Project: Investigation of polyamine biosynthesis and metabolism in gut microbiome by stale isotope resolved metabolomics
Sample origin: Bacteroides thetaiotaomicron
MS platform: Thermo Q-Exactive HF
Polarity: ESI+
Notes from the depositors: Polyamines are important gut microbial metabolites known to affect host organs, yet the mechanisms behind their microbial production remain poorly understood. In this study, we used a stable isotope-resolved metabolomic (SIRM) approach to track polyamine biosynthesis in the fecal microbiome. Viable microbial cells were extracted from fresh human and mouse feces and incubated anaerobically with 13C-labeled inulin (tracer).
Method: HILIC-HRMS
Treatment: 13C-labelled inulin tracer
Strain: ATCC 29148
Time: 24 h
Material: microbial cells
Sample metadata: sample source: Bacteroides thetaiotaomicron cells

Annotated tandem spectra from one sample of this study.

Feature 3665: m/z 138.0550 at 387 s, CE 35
92.050, 1 "C6H6N+ loss of CH2O2"; 94.066, 4 "C6H8N+ loss of CO2"; 96.045, 1 "C5H6NO+ loss of C2H2O"; 110.060, 3 "C6H8NO+ loss of CO"; 138.055, 100 "C7H8NO2+ precursor"
Annotation: The ion is C7H8NO2+. Likely class: Pyridines and derivatives. Possibly formed in the source.

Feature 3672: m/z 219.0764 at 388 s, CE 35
84.045, 2; 84.081, 2; 130.050, 3; 130.087, 2; 131.061, 40 "C8H7N2+ loss of C3H4O3"; 145.076, 38 "C9H9N2+ loss of C2H2O3"; 146.060, 100 "C9H8NO+ loss of C2H3NO2"; 147.055, 9 "C8H7N2O+ loss of C3H4O2"; 147.063, 4; 147.076, 2; 157.076, 5 "C10H9N2+ loss of CH2O3"; 173.071, 11 "C10H9N2O+ loss of CH2O2"; 174.055, 3; 201.066, 4; 219.076, 61 "C11H11N2O3+ precursor"
Annotation: The ion is C11H11N2O3+.

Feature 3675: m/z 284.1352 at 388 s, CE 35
70.066, 18 "C4H8N+"; 84.045, 3; 84.081, 3; 95.061, 2; 101.071, 8 "C4H9N2O+"; 110.072, 100 "C5H8N3+"; 111.075, 3; 122.071, 2; 127.087, 5 "C6H11N2O+"; 130.050, 5 "C5H8NO3+"; 138.066, 2; 147.076, 8 "C5H11N2O3+"; 155.081, 3; 155.093, 3; 156.077, 80 "C6H10N3O2+"; 181.109, 2; 192.032, 2; 205.109, 3; 209.104, 4 "C9H13N4O2+ loss of C2H5NO2"; 221.103, 3; 227.114, 3; 248.114, 3; 249.098, 11 "C11H13N4O3+ loss of H2O + NH3"; 266.125, 4 "C11H16N5O3+ loss of H2O"; 284.136, 11 "C11H18N5O4+ precursor"
Annotation: C11H18N5O4+; most likely C11H17N5O4 as [M+H]+. No structure assigned. Likely class: Carboxylic acids and derivatives.
Chance of each structure for C11H17N5O4 [M+H]+: Histidylglutamine, NC(=O)CCC(NC(=O)C(N)Cc1c[nH]cn1)C(=O)O (0.10) | glutaminylhistidine, NC(=O)CCC(N)C(=O)NC(Cc1cnc[nH]1)C(=O)O (0.04) | not listed (0.86)

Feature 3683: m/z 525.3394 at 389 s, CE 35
70.066, 33 "C4H8N+"; 84.081, 6 "C5H10N+"; 86.097, 6 "C5H12N+"; 98.061, 3; 126.055, 5 "C6H8NO2+"; 127.087, 3; 129.102, 10 "C6H13N2O+"; 130.086, 4 "C6H12NO2+"; 147.113, 15 "C6H15N2O2+"; 155.082, 3; 157.134, 10 "C8H17N2O+"; 185.129, 4 "C9H17N2O2+"; 195.113, 5 "C10H15N2O2+"; 213.123, 4; 226.155, 12 "C11H20N3O2+"; 244.166, 58 "C11H22N3O3+"; 245.169, 3; 323.208, 4; 341.218, 100 "C16H29N4O4+"; 342.222, 9; 525.340, 5 "C25H45N6O6+ precursor"
Annotation: C25H45N6O6+; most likely C25H44N6O6 as [M+H]+. No structure assigned. Likely class: Polypeptides.
Chance of each structure for C25H44N6O6 [M+H]+: CCC(C)C(NC(=O)C(C)N)C(=O)N1CCCC1C(=O)N1CCCC1C(=O)NC(CCCCN)C(=O)O (in silico) (0.15) | CC(C)CC(NC(=O)C(C)N)C(=O)N1CCCC1C(=O)N1CCCC1C(=O)NC(CCCCN)C(=O)O (in silico) (0.09) | not listed (0.76)

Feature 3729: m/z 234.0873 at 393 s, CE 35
60.045, 35 "C2H6NO+"; 70.066, 21 "C4H8N+"; 72.081, 37; 74.061, 16 "C3H8NO+"; 84.045, 17 "C4H6NO+"; 84.081, 24; 110.071, 14 "C5H8N3+"; 125.071, 37 "C6H9N2O+"; 130.050, 35 "C5H8NO3+"; 131.061, 13 "C8H7N2+"; 133.061, 21; 144.068, 70 "C9H8N2+•"; 145.061, 18 "C5H9N2O3+ loss of C6H3N"; 146.027, 18; 147.076, 20; 157.061, 12 "C6H9N2O3+ loss of C5H3N"; 161.071, 85 "C9H9N2O+ loss of C2H3NO2"; 170.071, 33 "C10H8N3+ loss of CH2O2 + H2O"; 171.055, 28 "C10H7N2O+ loss of CH5NO2"; 187.108, 15; 188.082, 37 "C10H10N3O+ loss of CH2O2"; 188.091, 12; 199.071, 12; 200.055, 14; 216.086, 12; 217.061, 15 "C11H9N2O3+ loss of NH3"; 217.082, 24; 234.087, 100 "C11H12N3O3+ precursor"
Annotation: C11H12N3O3+; most likely C11H11N3O3 as [M+H]+. No structure assigned.

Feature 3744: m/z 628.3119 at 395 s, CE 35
56.050, 14 "C3H6N+"; 61.012, 3; 70.066, 49 "C4H8N+"; 84.081, 18 "C5H10N+"; 86.061, 3; 101.108, 5 "C5H13N2+"; 104.053, 59 "C4H10NS+"; 116.071, 3; 127.087, 4; 129.102, 28 "C6H13N2O+"; 130.086, 11 "C6H12NO2+"; 141.102, 4 "C7H13N2O+"; 147.113, 33 "C6H15N2O2+"; 155.082, 7 "C7H11N2O2+"; 169.097, 4 "C8H13N2O2+"; 183.076, 3; 188.070, 3; 204.174, 3; 209.129, 4 "C11H17N2O2+"; 226.155, 25 "C11H20N3O2+"; 238.118, 4; 244.166, 100 "C11H22N3O3+"; 245.169, 5; 314.117, 45; 315.120, 4; 315.203, 9; 385.154, 5; 628.312, 16 "C27H46N7O8S+ precursor"
Annotation: C27H46N7O8S+; most likely C27H45N7O8S as [M+H]+. No structure assigned. Likely class: Polypeptides.
Chance of each structure for C27H45N7O8S [M+H]+: CSCCC(NC(=O)C(C)NC(=O)C1CCC(=O)N1)C(=O)NC(C)C(=O)N1CCCC1C(=O)NC(CCCCN)C(=O)O (in silico) (0.14) | not listed (0.86)

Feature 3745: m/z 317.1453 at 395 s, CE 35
60.045, 5 "C2H6NO+"; 70.066, 87 "C4H8N+"; 72.082, 17 "C4H10N+"; 84.081, 20 "C5H10N+"; 86.061, 18 "C4H8NO+"; 86.097, 19 "C5H12N+"; 110.072, 5 "C5H8N3+"; 116.071, 6 "C5H10NO2+"; 127.087, 100 "C6H11N2O+"; 129.102, 47 "C6H13N2O+"; 142.087, 5 "C7H12NO2+"; 143.118, 25 "C7H15N2O+"; 145.061, 26 "C5H9N2O3+"; 148.061, 9 "C5H10NO4+"; 155.082, 47 "C7H11N2O2+"; 158.093, 21 "C6H12N3O2+"; 171.076, 7 "C7H11N2O3+"; 173.056, 5 "C6H9N2O4+"; 175.119, 10 "C6H15N4O2+"; 185.093, 6 "C8H13N2O3+"; 189.087, 34 "C7H13N2O4+"; 197.092, 7 "C9H13N2O3+"; 203.114, 21 "C7H15N4O3+"; 230.077, 6 "C8H12N3O5+ loss of C4H9NO"; 242.114, 7 "C10H16N3O4+ loss of C2H5NO2"; 260.125, 12 "C10H18N3O5+ loss of C2H3NO"; 299.073, 5; 299.137, 8
Annotation: C12H21N4O6+; most likely C12H20N4O6 as [M+H]+. No structure assigned. Likely class: Polypeptides.
Chance of each structure for C12H20N4O6 [M+H]+: NCC(=O)N1CCCC1C(=O)NC(CO)C(=O)NCC(=O)O (in silico) (0.14) | not listed (0.86)

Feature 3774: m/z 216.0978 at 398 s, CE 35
60.045, 10 "C2H6NO+"; 70.066, 5 "C4H8N+"; 84.045, 7 "C4H6NO+"; 98.060, 2; 126.055, 40 "C6H8NO2+ loss of C2H6N2O2"; 153.066, 4; 154.050, 8 "C7H8NO3+ loss of CH6N2O"; 155.090, 2; 169.061, 6 "C7H9N2O3+ loss of CH5NO"; 171.076, 34 "C7H11N2O3+ loss of CH3NO"; 181.061, 3; 199.071, 100 "C8H11N2O4+ loss of NH3"; 199.107, 4; 200.075, 4; 216.098, 10 "C8H14N3O4+ precursor"
Annotation: The ion is C8H14N3O4+. Likely class: Carboxylic acids and derivatives. Possibly formed in the source.

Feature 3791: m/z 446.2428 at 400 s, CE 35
70.066, 32 "C4H8N+"; 84.081, 13 "C5H10N+"; 101.108, 5 "C5H13N2+"; 104.053, 9 "C4H10NS+"; 129.102, 24 "C6H13N2O+"; 130.069, 9 "C6H12NS+"; 130.086, 9 "C6H12NO2+"; 141.102, 2; 147.113, 26 "C6H15N2O2+"; 175.090, 14 "C7H15N2OS+"; 203.085, 4 "C8H15N2O2S+"; 209.129, 4; 226.155, 17 "C11H20N3O2+"; 227.139, 2; 244.166, 100 "C11H22N3O3+"; 245.169, 6; 315.203, 7 "C14H27N4O4+"; 446.243, 21 "C19H36N5O5S+ precursor"
Annotation: C19H36N5O5S+; most likely C19H35N5O5S as [M+H]+. No structure assigned. Likely class: Polypeptides.
Chance of each structure for C19H35N5O5S [M+H]+: CSCCC(N)C(=O)NC(C)C(=O)N1CCCC1C(=O)NC(CCCCN)C(=O)O (in silico) (0.23) | not listed (0.77)

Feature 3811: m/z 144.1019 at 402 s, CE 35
62.891, 9; 72.082, 19 "C4H10N+ loss of C3H4O2"; 73.986, 9; 84.081, 57 "C5H10N+ loss of C2H4O2"; 84.111, 11; 85.029, 12 "C4H5O2+ loss of C3H9N"; 87.986, 11; 97.077, 23; 98.061, 14 "C5H8NO+ loss of C2H6O"; 144.102, 100 "C7H14NO2+ precursor"
Annotation: The ion is C7H14NO2+.

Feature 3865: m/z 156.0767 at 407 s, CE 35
55.970, 2; 70.066, 5 "C4H8N+ loss of C2H2N2O2"; 80.077, 2; 83.061, 4; 93.045, 3; 95.061, 5 "C5H7N2+ loss of CH3NO2"; 110.072, 100 "C5H8N3+ loss of CH2O2"; 111.056, 7 "C5H7N2O+ loss of CH3NO"; 111.075, 3; 111.092, 3; 130.065, 2; 138.055, 5; 156.077, 24 "C6H10N3O2+ precursor"
Annotation: The ion is C6H10N3O2+. Likely class: Carboxylic acids and derivatives. Possibly formed in the source.

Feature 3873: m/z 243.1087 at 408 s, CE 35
70.066, 22 "C4H8N+"; 72.081, 6 "C4H10N+"; 84.045, 4; 84.081, 3; 86.097, 7 "C5H12N+"; 110.072, 24 "C5H8N3+"; 112.051, 100 "C4H6N3O+"; 130.050, 4 "C5H8NO3+"; 139.050, 3; 147.076, 10 "C5H11N2O3+ loss of C4H4N2O"; 156.077, 15 "C6H10N3O2+ loss of C3H5NO2"; 181.061, 3; 209.056, 16; 225.098, 6 "C9H13N4O3+ loss of H2O"; 226.082, 4; 243.109, 4 "C9H15N4O4+ precursor"
Annotation: The ion is C9H15N4O4+.

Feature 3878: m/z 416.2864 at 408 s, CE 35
70.066, 8 "C4H8N+"; 72.081, 16 "C4H10N+"; 84.081, 51 "C5H10N+"; 86.097, 3; 101.108, 7 "C5H13N2+"; 112.051, 3; 118.086, 3; 127.039, 3; 127.087, 3; 129.102, 100 "C6H13N2O+"; 130.106, 2; 155.082, 2; 171.149, 6 "C9H19N2O+"; 183.149, 23 "C10H19N2O+"; 189.123, 10 "C8H17N2O3+"; 199.144, 6 "C10H19N2O2+"; 200.175, 4 "C10H22N3O+"; 210.160, 6 "C11H20N3O+"; 211.144, 2; 212.095, 2; 225.087, 2; 228.171, 11 "C11H22N3O2+"; 299.244, 3; 304.874, 3; 309.228, 4; 327.239, 7 "C16H31N4O3+ loss of C3H7NO2"; 416.286, 17 "C19H38N5O5+ precursor"
Annotation: C19H38N5O5+; most likely C19H37N5O5 as [M+H]+. No structure assigned. Likely class: Carboxylic acids and derivatives.
Chance of each structure for C19H37N5O5 [M+H]+: CC(NC(=O)C(NC(=O)C(NC(=O)C(N)CCCCN)C(C)C)C(C)C)C(=O)O (in silico) (0.19) | not listed (0.81)

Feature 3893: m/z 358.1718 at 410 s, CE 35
70.066, 74 "C4H8N+"; 72.081, 14 "C4H10N+"; 84.045, 31 "C4H6NO+"; 84.081, 6 "C5H10N+"; 86.097, 7 "C5H12N+"; 101.071, 61 "C4H9N2O+"; 115.087, 3; 116.071, 5 "C5H10NO2+"; 118.087, 10 "C5H12NO2+"; 127.087, 100 "C6H11N2O+"; 129.102, 14 "C6H13N2O+"; 137.071, 4; 147.113, 5 "C6H15N2O2+"; 148.060, 7 "C5H10NO4+"; 155.082, 60 "C7H11N2O2+"; 157.134, 5 "C8H17N2O+"; 172.108, 10 "C7H14N3O2+"; 175.119, 9 "C6H15N4O2+"; 183.113, 7 "C9H15N2O2+"; 186.087, 19 "C7H12N3O3+"; 187.071, 31 "C7H11N2O4+"; 204.098, 7 "C7H14N3O4+"; 226.118, 7 "C10H16N3O3+"; 244.165, 10 "C11H22N3O3+"; 283.140, 7 "C12H19N4O4+ loss of C2H5NO2"; 284.125, 5 "C12H18N3O5+ loss of C2H6N2O"; 301.150, 11; 358.172, 7 "C14H24N5O6+ precursor"
Annotation: C14H24N5O6+; most likely C14H23N5O6 as [M+H]+. No structure assigned.
Chance of each structure for C14H23N5O6 [M+H]+: NCC(=O)N1CCCC1C(=O)NC(CCC(N)=O)C(=O)NCC(=O)O (in silico) (0.18) | not listed (0.82)

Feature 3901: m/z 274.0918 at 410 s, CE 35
70.066, 20 "C4H8N+"; 84.045, 15 "C4H6NO+"; 84.081, 11 "C5H10N+"; 86.061, 5 "C4H8NO+"; 97.029, 69 "C5H5O2+"; 109.029, 14 "C6H5O2+"; 114.055, 12 "C5H8NO2+"; 128.082, 10; 129.102, 6; 130.050, 100 "C5H8NO3+"; 142.050, 25 "C6H8NO3+"; 150.056, 7 "C8H8NO2+"; 154.050, 11 "C7H8NO3+"; 155.082, 6; 156.077, 8; 164.071, 11 "C9H10NO2+"; 167.118, 12; 168.102, 7 "C9H14NO2+"; 174.087, 43; 175.119, 8; 192.066, 26 "C10H10NO3+ loss of CH6O4"; 200.056, 10 "C8H10NO5+ loss of C3H6O2"; 210.124, 5; 213.124, 21; 226.071, 14 "C10H12NO5+ loss of CH4O2"; 238.071, 60 "C11H12NO5+ loss of 2 H2O"; 255.146, 5; 256.081, 21
Annotation: The ion is C11H16NO7+. Likely class: Carboxylic acids and derivatives.
Chance of each structure for C11H17NO8 [M+H-H2O]+: N-Fructosyl pyroglutamate, O=C(O)C1CCC(=O)N1CC1(O)OC(CO)C(O)C1O (0.12) | O=C(O)C1CCC(=O)N1CC1(O)OCC(O)C(O)C1O (0.07) | O=C(CN1C(=O)CCC1C(=O)O)C(O)C(O)C(O)CO (0.04) | not listed (0.77)

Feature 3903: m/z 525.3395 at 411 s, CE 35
70.066, 81 "C4H8N+"; 84.081, 9 "C5H10N+"; 86.097, 11 "C5H12N+"; 98.060, 4; 101.108, 4 "C5H13N2+"; 115.087, 3; 116.071, 4; 126.055, 7 "C6H8NO2+"; 127.087, 20 "C6H11N2O+"; 129.102, 20 "C6H13N2O+"; 130.086, 7 "C6H12NO2+"; 147.113, 18 "C6H15N2O2+"; 155.081, 18 "C7H11N2O2+"; 156.077, 3; 157.134, 10 "C8H17N2O+"; 169.134, 3; 171.076, 3; 183.149, 3; 187.108, 3; 213.123, 6 "C10H17N2O3+"; 226.155, 14 "C11H20N3O2+"; 229.118, 6 "C10H17N2O4+"; 244.166, 63 "C11H22N3O3+"; 245.169, 4; 323.208, 5 "C16H27N4O3+"; 341.218, 100 "C16H29N4O4+"; 342.221, 11; 525.341, 5 "C25H45N6O6+ precursor"
Annotation: C25H45N6O6+; most likely C25H44N6O6 as [M+H]+. No structure assigned. Likely class: Polypeptides.
Chance of each structure for C25H44N6O6 [M+H]+: CCC(C)C(NC(=O)C(C)N)C(=O)N1CCCC1C(=O)N1CCCC1C(=O)NC(CCCCN)C(=O)O (in silico) (0.15) | CC(C)CC(NC(=O)C(C)N)C(=O)N1CCCC1C(=O)N1CCCC1C(=O)NC(CCCCN)C(=O)O (in silico) (0.09) | not listed (0.76)

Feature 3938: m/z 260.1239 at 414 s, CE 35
70.066, 12 "C4H8N+"; 74.061, 7 "C3H8NO+"; 84.081, 41 "C5H10N+"; 86.061, 2; 86.097, 55 "C5H12N+"; 101.108, 4 "C5H13N2+"; 104.107, 4 "C5H14NO+"; 105.111, 3; 115.087, 8 "C5H11N2O+"; 120.066, 7 "C4H10NO3+"; 127.087, 5 "C6H11N2O+"; 128.028, 2; 129.102, 49 "C6H13N2O+"; 130.086, 46 "C6H12NO2+"; 132.066, 3; 147.113, 71 "C6H15N2O2+"; 148.060, 3 "C5H10NO4+"; 159.076, 5 "C6H11N2O3+"; 178.086, 3; 184.108, 3 "C8H14N3O2+ loss of C2H4O3"; 196.108, 3 "C9H14N3O2+ loss of CH2O2 + H2O"; 213.123, 3; 214.118, 9 "C9H16N3O3+ loss of CH2O2"; 225.160, 2; 242.113, 5 "C10H16N3O4+ loss of H2O"; 242.186, 5; 243.171, 4; 260.124, 100 "C10H18N3O5+ precursor"
Annotation: C10H18N3O5+; most likely C10H17N3O5 as [M+H]+. No structure assigned. Likely class: Carboxylic acids and derivatives.

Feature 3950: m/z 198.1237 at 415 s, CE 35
60.082, 26 "C3H10N+"; 68.004, 3; 68.017, 3; 70.066, 11 "C4H8N+"; 72.081, 3; 73.896, 3; 74.097, 3; 83.061, 12 "C4H7N2+"; 84.081, 4 "C5H10N+"; 86.097, 22 "C5H12N+"; 95.061, 100 "C5H7N2+"; 96.064, 2; 110.072, 20 "C5H8N3+ loss of C4H8O2"; 116.071, 4 "C5H10NO2+ loss of C4H6N2"; 126.055, 4 "C6H8NO2+ loss of C3H8N2"; 130.086, 4 "C6H12NO2+ loss of C3H4N2"; 134.096, 3; 139.016, 46; 152.082, 6 "C7H10N3O+ loss of C2H6O"; 154.134, 69 "C8H16N3+ loss of CO2"; 155.137, 3; 156.066, 4; 156.077, 14 "C6H10N3O2+ loss of C3H6"; 180.102, 5; 181.060, 2; 182.056, 5; 184.073, 3; 198.124, 35 "C9H16N3O2+ precursor"
Annotation: The ion is C9H16N3O2+.

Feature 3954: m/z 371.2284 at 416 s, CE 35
70.066, 11 "C4H8N+"; 72.081, 3; 84.045, 10 "C4H6NO+"; 84.081, 47 "C5H10N+"; 86.097, 23 "C5H12N+"; 91.058, 3; 110.072, 7 "C5H8N3+"; 129.066, 16 "C5H9N2O2+"; 129.102, 83 "C6H13N2O+"; 130.086, 50 "C6H12NO2+"; 141.066, 2; 147.113, 44 "C6H15N2O2+"; 156.077, 5 "C6H10N3O2+"; 169.133, 4 "C9H17N2O+"; 195.088, 3; 195.113, 2; 197.129, 46 "C10H17N2O2+"; 198.132, 3; 213.123, 3; 222.123, 7; 223.108, 4 "C11H15N2O3+"; 240.134, 22 "C11H18N3O3+"; 258.145, 7 "C11H20N3O4+"; 260.197, 4 "C12H26N3O3+"; 270.181, 4 "C13H24N3O3+"; 285.009, 3; 304.872, 10; 371.229, 100 "C17H31N4O5+ precursor"
Annotation: The ion is C17H31N4O5+. Likely class: Polypeptides.
Chance of each structure: Pyroglutamylisoleucyllysine, CCC(C)C(NC(=O)C1CCC(=O)N1)C(=O)NC(CCCCN)C(=O)O as [M+H]+ (0.21) | PyroGlu-Leu-Lys, CC(C)CC(NC(=O)C1CCC(=O)N1)C(=O)NC(CCCCN)C(=O)O as [M+H]+ (0.07) | glutamylisoleucyllysine, CCC(C)C(NC(=O)C(N)CCC(=O)O)C(=O)NC(CCCCN)C(=O)O as [M+H-H2O]+ (0.04) | glutamylleucyllysine, CC(C)CC(NC(=O)C(N)CCC(=O)O)C(=O)NC(CCCCN)C(=O)O as [M+H-H2O]+ (0.04) | not listed (0.64)

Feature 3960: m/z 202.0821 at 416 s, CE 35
62.061, 4 "C2H8NO+"; 70.066, 25 "C4H8N+"; 71.062, 2; 85.040, 7 "C3H5N2O+"; 102.092, 9 "C5H12NO+ loss of C2N2O3"; 114.066, 3; 115.051, 20 "C4H7N2O2+ loss of C3H5NO2"; 143.045, 37 "C5H7N2O3+ loss of C2H5NO"; 155.081, 3; 185.056, 100 "C7H9N2O4+ loss of NH3"; 186.059, 4; 202.083, 3 "C7H12N3O4+ precursor"
Annotation: The ion is C7H12N3O4+.
